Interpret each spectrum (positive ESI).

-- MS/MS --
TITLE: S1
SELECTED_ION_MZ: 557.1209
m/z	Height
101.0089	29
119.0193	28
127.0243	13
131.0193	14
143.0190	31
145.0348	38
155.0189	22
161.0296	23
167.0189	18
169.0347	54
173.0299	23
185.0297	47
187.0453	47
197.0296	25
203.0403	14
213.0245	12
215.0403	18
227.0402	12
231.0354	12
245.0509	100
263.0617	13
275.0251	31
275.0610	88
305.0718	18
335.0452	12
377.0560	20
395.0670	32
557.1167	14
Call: No annotation. Collision energy 27.5.

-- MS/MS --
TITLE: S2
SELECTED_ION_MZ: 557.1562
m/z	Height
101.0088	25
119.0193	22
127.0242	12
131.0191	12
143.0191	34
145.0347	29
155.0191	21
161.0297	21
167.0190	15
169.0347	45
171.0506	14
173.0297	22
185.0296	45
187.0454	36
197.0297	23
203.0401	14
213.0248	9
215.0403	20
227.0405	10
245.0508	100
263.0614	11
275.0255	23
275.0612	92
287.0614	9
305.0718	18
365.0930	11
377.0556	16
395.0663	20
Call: Unassigned. Collision energy 27.5.

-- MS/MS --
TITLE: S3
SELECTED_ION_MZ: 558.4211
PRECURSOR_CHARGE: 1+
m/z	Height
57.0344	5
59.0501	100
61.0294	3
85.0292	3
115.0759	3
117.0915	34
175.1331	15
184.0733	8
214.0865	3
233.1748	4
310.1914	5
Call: [M+NH4]+ of C27H56O10: PPG (9), CC(O)COC(C)COC(C)COC(C)COC(C)COC(C)COC(C)COC(C)COC(C)CO. Class: Organooxygen compounds. Collision energy 27.5.
Possible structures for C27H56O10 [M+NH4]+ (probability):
  0.96 PPG (9), CC(O)COC(C)COC(C)COC(C)COC(C)COC(C)COC(C)COC(C)COC(C)CO
  0.04 something else
Peaks:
  57.0344: C3H5O+
  59.0501: C3H7O+
  117.0915: C6H13O2+
  175.1331: C9H19O3+

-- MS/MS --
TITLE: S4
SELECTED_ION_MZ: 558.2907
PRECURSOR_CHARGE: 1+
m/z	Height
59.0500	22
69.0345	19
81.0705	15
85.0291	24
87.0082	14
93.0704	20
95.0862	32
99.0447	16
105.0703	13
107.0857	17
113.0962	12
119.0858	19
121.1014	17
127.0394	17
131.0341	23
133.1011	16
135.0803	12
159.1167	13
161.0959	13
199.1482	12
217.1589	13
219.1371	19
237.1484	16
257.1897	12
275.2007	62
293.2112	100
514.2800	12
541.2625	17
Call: Ion C27H44NO11+, likely [M+NH4]+ of C27H40O11; structure open. Collision energy 27.5.
Peaks:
  59.0500: C3H7O+
  69.0345: C4H5O+
  81.0705: C6H9+
  85.0291: C4H5O2+
  87.0082: C3H3O3+
  93.0704: C7H9+
  95.0862: C7H11+
  99.0447: C5H7O2+
  105.0703: C8H9+
  107.0857: C8H11+
  113.0962: C7H13O+
  119.0858: C9H11+
  121.1014: C9H13+
  127.0394: C6H7O3+
  131.0341: C5H7O4+
  133.1011: C10H13+
  135.0803: C9H11O+
  159.1167: C12H15+
  161.0959: C11H13O+
  199.1482: C15H19+
  217.1589: C15H21O+
  237.1484: C14H21O3+
  257.1897: C18H25O+
  275.2007: C18H27O2+
  293.2112: C18H29O3+
  514.2800: C26H42O10+•

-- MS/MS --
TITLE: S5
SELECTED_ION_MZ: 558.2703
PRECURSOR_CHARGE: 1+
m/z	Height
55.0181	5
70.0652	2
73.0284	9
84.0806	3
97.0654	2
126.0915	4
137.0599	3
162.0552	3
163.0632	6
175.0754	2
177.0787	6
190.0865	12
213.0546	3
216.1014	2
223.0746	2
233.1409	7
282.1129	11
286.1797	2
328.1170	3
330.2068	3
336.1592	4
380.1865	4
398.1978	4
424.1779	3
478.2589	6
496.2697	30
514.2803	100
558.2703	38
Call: Ion C30H40NO9+; neutral C30H39NO9, RDBE 12; structure open. Collision energy 27.5.
Peaks:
  55.0181: C3H3O+
  73.0284: C3H5O2+
  190.0865: C11H12NO2+
  282.1129: C17H16NO3+
  398.1978: C23H28NO5+
  478.2589: C29H36NO5+
  496.2697: C29H38NO6+
  514.2803: C29H40NO7+
  558.2703: C30H40NO9+ precursor

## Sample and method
Organism listed for the study: Adiantum capillus-veneris
Mass spectrometer: Q Exactive
Title: Reference metabolome of Adiantum capillus-veneris, several tissues, redundant spectra removed
